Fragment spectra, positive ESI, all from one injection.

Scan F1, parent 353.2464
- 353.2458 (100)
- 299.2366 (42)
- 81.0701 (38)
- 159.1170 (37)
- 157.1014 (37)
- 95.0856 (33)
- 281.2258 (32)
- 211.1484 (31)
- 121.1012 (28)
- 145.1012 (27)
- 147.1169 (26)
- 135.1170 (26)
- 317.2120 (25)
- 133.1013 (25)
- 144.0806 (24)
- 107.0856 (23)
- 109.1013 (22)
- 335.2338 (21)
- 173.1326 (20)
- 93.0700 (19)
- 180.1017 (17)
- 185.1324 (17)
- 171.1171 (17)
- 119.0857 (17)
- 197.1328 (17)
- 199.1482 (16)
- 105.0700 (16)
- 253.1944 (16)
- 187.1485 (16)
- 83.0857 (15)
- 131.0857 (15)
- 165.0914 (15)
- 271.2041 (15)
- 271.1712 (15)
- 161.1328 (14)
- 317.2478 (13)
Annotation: The ion is C24H33O2+. Likely class: Steroids and steroid derivatives. May be an in-source fragment. Elutes at 3.6 min.
Peaks: 353.2458 precursor; 299.2366 C21H31O+; 281.2258 C21H29+; 271.2041 C19H27O+; 271.1712 C18H23O2+; 253.1944 C19H25+; 211.1484 C16H19+; 199.1482 C15H19+; 197.1328 C15H17+; 187.1485 C14H19+; 185.1324 C14H17+; 173.1326 C13H17+; 171.1171 C13H15+; 165.0914 C10H13O2+; 161.1328 C12H17+; 159.1170 C12H15+; 157.1014 C12H13+; 147.1169 C11H15+; 145.1012 C11H13+; 135.1170 C10H15+; 133.1013 C10H13+; 131.0857 C10H11+; 119.0857 C9H11+; 109.1013 C8H13+; 107.0856 C8H11+; 105.0700 C8H9+; 95.0856 C7H11+; 93.0700 C7H9+; 83.0857 C6H11+; 81.0701 C6H9+

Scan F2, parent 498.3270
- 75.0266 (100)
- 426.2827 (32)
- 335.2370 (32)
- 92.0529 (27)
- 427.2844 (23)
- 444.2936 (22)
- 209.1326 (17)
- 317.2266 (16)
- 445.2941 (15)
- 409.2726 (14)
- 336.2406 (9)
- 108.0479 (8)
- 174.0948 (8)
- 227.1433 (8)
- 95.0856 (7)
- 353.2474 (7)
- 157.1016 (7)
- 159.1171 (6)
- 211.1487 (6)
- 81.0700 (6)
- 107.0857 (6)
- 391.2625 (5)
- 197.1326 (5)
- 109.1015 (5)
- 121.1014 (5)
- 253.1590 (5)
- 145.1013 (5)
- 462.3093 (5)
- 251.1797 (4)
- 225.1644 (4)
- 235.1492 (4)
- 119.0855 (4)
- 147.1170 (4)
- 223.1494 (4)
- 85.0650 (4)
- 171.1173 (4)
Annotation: Likely formula C27H47NO5S ([M+H]+, ion C27H48NO5S+). Likely class: Steroids and steroid derivatives. Elutes at 3.6 min.
Candidates for C27H47NO5S [M+H]+, with the chance of each: 0.14 CSCCNC(=O)CCC(C)C1CCC2C3C(O)C(O)C4CC(O)CCC4(C)C3CC(O)C12C (in silico); 0.03 CSCCNC(=O)CCC(C)C1CCC2C3C(O)CC4(O)CC(O)CCC4(C)C3CC(O)C12C (in silico); 0.83 something else
Peaks: 444.2936 C27H42NO2S+; 426.2827 C27H40NOS+; 353.2474 C24H33O2+; 335.2370 C24H31O+; 317.2266 C24H29+; 253.1590 C18H21O+; 251.1797 C19H23+; 235.1492 C18H19+; 227.1433 C16H19O+; 225.1644 C17H21+; 223.1494 C17H19+; 211.1487 C16H19+; 209.1326 C16H17+; 197.1326 C15H17+; 174.0948 C8H16NOS+; 171.1173 C13H15+; 159.1171 C12H15+; 157.1016 C12H13+; 147.1170 C11H15+; 145.1013 C11H13+; 119.0855 C9H11+; 109.1015 C8H13+; 108.0479 C3H10NOS+; 107.0857 C8H11+; 95.0856 C7H11+; 92.0529 C3H10NS+; 85.0650 C5H9O+; 81.0700 C6H9+; 75.0266 C3H7S+

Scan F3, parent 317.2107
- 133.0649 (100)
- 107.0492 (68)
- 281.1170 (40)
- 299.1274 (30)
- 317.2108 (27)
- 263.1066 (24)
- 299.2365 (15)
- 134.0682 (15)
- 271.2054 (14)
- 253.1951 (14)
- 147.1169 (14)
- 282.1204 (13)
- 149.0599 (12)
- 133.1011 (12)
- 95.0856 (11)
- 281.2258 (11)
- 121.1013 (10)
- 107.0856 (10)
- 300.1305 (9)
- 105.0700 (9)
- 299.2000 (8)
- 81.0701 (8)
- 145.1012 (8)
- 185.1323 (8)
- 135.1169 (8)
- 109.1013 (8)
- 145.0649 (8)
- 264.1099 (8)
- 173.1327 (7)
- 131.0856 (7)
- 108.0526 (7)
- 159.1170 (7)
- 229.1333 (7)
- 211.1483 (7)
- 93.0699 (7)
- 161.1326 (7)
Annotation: The ion is C20H29O3+. Elutes at 3.7 min.
Peaks: 317.2108 precursor; 299.2000 C20H27O2+; 271.2054 C19H27O+; 253.1951 C19H25+; 211.1483 C16H19+; 185.1323 C14H17+; 173.1327 C13H17+; 161.1326 C12H17+; 159.1170 C12H15+; 149.0599 C9H9O2+; 147.1169 C11H15+; 145.1012 C11H13+; 145.0649 C10H9O+; 135.1169 C10H15+; 133.1011 C10H13+; 133.0649 C9H9O+; 131.0856 C10H11+; 109.1013 C8H13+; 107.0856 C8H11+; 107.0492 C7H7O+; 105.0700 C8H9+; 95.0856 C7H11+; 93.0699 C7H9+; 81.0701 C6H9+

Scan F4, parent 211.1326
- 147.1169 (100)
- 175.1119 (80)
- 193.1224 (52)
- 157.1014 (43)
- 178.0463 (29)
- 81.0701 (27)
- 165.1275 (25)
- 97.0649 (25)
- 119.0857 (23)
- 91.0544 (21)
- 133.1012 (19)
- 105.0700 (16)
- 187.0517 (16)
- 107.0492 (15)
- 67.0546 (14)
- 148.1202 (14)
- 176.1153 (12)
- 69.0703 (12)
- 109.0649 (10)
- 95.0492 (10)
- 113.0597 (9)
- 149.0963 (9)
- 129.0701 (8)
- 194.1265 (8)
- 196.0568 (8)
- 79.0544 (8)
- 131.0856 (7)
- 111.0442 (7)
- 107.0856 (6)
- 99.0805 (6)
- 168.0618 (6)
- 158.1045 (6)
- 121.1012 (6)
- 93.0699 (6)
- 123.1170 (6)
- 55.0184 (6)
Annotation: The ion is C12H19O3+. Elutes at 3.7 min.
Peaks: 193.1224 C12H17O2+; 175.1119 C12H15O+; 165.1275 C11H17O+; 157.1014 C12H13+; 149.0963 C10H13O+; 147.1169 C11H15+; 133.1012 C10H13+; 131.0856 C10H11+; 129.0701 C10H9+; 123.1170 C9H15+; 119.0857 C9H11+; 113.0597 C6H9O2+; 111.0442 C6H7O2+; 109.0649 C7H9O+; 107.0856 C8H11+; 107.0492 C7H7O+; 105.0700 C8H9+; 99.0805 C6H11O+; 97.0649 C6H9O+; 95.0492 C6H7O+; 93.0699 C7H9+; 91.0544 C7H7+; 81.0701 C6H9+; 79.0544 C6H7+; 69.0703 C5H9+; 67.0546 C5H7+; 55.0184 C3H3O+

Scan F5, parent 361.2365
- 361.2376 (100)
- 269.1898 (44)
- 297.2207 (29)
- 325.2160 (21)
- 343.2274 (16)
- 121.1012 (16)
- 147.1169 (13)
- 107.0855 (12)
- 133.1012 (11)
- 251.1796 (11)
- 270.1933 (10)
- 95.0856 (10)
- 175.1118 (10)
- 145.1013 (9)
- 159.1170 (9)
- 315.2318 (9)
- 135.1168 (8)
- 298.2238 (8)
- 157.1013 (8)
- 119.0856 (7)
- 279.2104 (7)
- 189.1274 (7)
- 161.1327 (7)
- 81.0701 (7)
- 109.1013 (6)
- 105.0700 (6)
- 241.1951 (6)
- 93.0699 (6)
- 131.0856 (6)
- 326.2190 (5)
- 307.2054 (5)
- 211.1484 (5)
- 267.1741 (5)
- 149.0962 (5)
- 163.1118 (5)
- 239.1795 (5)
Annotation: The ion is C22H33O4+. Likely class: Steroids and steroid derivatives. Elutes at 3.7 min.
Peaks: 361.2376 precursor; 343.2274 C22H31O3+; 325.2160 C22H29O2+; 315.2318 C21H31O2+; 307.2054 C22H27O+; 297.2207 C21H29O+; 279.2104 C21H27+; 269.1898 C19H25O+; 267.1741 C19H23O+; 251.1796 C19H23+; 241.1951 C18H25+; 239.1795 C18H23+; 211.1484 C16H19+; 189.1274 C13H17O+; 175.1118 C12H15O+; 163.1118 C11H15O+; 161.1327 C12H17+; 159.1170 C12H15+; 157.1013 C12H13+; 149.0962 C10H13O+; 147.1169 C11H15+; 145.1013 C11H13+; 135.1168 C10H15+; 133.1012 C10H13+; 131.0856 C10H11+; 119.0856 C9H11+; 109.1013 C8H13+; 107.0855 C8H11+; 105.0700 C8H9+; 95.0856 C7H11+; 93.0699 C7H9+; 81.0701 C6H9+

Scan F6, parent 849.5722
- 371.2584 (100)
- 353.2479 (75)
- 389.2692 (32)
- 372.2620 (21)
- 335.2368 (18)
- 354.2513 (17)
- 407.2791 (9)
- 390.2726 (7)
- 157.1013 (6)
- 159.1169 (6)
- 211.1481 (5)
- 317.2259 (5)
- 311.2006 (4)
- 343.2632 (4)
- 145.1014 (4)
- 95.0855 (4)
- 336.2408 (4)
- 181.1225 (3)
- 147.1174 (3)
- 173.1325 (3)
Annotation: The ion is C48H81O12+. Likely class: Steroids and steroid derivatives. Elutes at 3.7 min.
Candidates for C24H40O6 [2M+H]+, with the chance of each: 0.30 CC(CCC(=O)O)C1CCC2C3C(O)C(O)C4CC(O)CCC4(C)C3CC(O)C12C; 0.07 1beta-Hydroxycholic acid, CC(CCC(=O)O)C1CCC2C3C(O)CC4CC(O)CC(O)C4(C)C3CC(O)C12C; 0.06 2b-Hydroxycholate, CC(CCC(=O)O)C1CCC2C3C(O)CC4CC(O)C(O)CC4(C)C3CC(O)C12C; 0.04 CC(CCC(=O)O)C1CCC2C3C(O)CC4(O)CC(O)CCC4(C)C3CC(O)C12C; 0.53 something else
Peaks: 407.2791 C24H39O5+; 389.2692 C24H37O4+; 371.2584 C24H35O3+; 353.2479 C24H33O2+; 343.2632 C23H35O2+; 335.2368 C24H31O+; 317.2259 C24H29+; 311.2006 C21H27O2+; 211.1481 C16H19+; 159.1169 C12H15+; 157.1013 C12H13+

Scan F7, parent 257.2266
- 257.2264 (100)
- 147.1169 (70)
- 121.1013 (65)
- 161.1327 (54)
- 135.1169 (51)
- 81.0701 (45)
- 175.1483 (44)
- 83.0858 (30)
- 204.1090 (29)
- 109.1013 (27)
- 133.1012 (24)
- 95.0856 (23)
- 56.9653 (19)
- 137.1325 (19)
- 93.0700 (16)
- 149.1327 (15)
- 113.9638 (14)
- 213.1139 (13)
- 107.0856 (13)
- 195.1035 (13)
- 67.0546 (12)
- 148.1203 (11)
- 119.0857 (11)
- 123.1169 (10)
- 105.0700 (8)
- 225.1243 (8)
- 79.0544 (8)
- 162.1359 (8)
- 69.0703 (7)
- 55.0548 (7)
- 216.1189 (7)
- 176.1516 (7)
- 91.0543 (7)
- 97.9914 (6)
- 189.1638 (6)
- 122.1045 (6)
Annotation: The ion is C19H29+. Elutes at 3.7 min.
Candidates, with the chance of each: 0.15 Androstane-3,17-diol, CC12CCC3C(CCC4CC(O)CCC43C)C1CCC2O as [M+H-2H2O]+; 0.09 CC12CCCC1C1CC=C3CC(O)CCC3(C)C1CC2 as [M+H-H2O]+; 0.09 CC12CCCC=C1CCC1C2CCC2(C)C(O)CCC12 as [M+H-H2O]+; 0.67 something else
Peaks: 257.2264 precursor; 189.1638 C14H21+; 175.1483 C13H19+; 161.1327 C12H17+; 149.1327 C11H17+; 147.1169 C11H15+; 137.1325 C10H17+; 135.1169 C10H15+; 133.1012 C10H13+; 123.1169 C9H15+; 119.0857 C9H11+; 109.1013 C8H13+; 107.0856 C8H11+; 105.0700 C8H9+; 95.0856 C7H11+; 93.0700 C7H9+; 91.0543 C7H7+; 83.0858 C6H11+; 81.0701 C6H9+; 79.0544 C6H7+; 69.0703 C5H9+; 67.0546 C5H7+; 55.0548 C4H7+

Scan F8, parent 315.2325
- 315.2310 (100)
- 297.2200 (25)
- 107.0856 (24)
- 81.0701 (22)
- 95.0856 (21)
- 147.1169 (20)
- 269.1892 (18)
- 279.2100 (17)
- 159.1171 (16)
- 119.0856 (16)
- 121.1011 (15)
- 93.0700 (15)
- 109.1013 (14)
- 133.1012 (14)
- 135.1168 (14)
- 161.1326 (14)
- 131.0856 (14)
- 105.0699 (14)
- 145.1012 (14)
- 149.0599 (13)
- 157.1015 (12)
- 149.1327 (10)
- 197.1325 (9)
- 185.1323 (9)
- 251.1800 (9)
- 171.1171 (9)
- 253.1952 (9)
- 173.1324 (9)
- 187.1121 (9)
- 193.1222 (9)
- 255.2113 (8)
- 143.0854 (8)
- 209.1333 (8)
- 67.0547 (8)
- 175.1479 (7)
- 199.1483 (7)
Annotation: The ion is C21H31O2+. Likely class: Steroids and steroid derivatives. Elutes at 3.7 min.
Peaks: 315.2310 precursor; 297.2200 C21H29O+; 279.2100 C21H27+; 269.1892 C19H25O+; 255.2113 C19H27+; 253.1952 C19H25+; 251.1800 C19H23+; 199.1483 C15H19+; 197.1325 C15H17+; 193.1222 C12H17O2+; 187.1121 C13H15O+; 185.1323 C14H17+; 175.1479 C13H19+; 173.1324 C13H17+; 171.1171 C13H15+; 161.1326 C12H17+; 159.1171 C12H15+; 157.1015 C12H13+; 149.1327 C11H17+; 149.0599 C9H9O2+; 147.1169 C11H15+; 145.1012 C11H13+; 143.0854 C11H11+; 135.1168 C10H15+; 133.1012 C10H13+; 131.0856 C10H11+; 119.0856 C9H11+; 109.1013 C8H13+; 107.0856 C8H11+; 105.0699 C8H9+; 95.0856 C7H11+; 93.0700 C7H9+; 81.0701 C6H9+; 67.0547 C5H7+

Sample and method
Source: Rattus norvegicus
MS platform: Q Exactive
Study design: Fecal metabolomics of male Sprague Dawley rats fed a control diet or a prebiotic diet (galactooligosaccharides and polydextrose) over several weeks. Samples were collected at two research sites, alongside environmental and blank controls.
Sample metadata: material: feces
Dataset: ONR RatStudy
Tags: Sleep Deprivation
Accession: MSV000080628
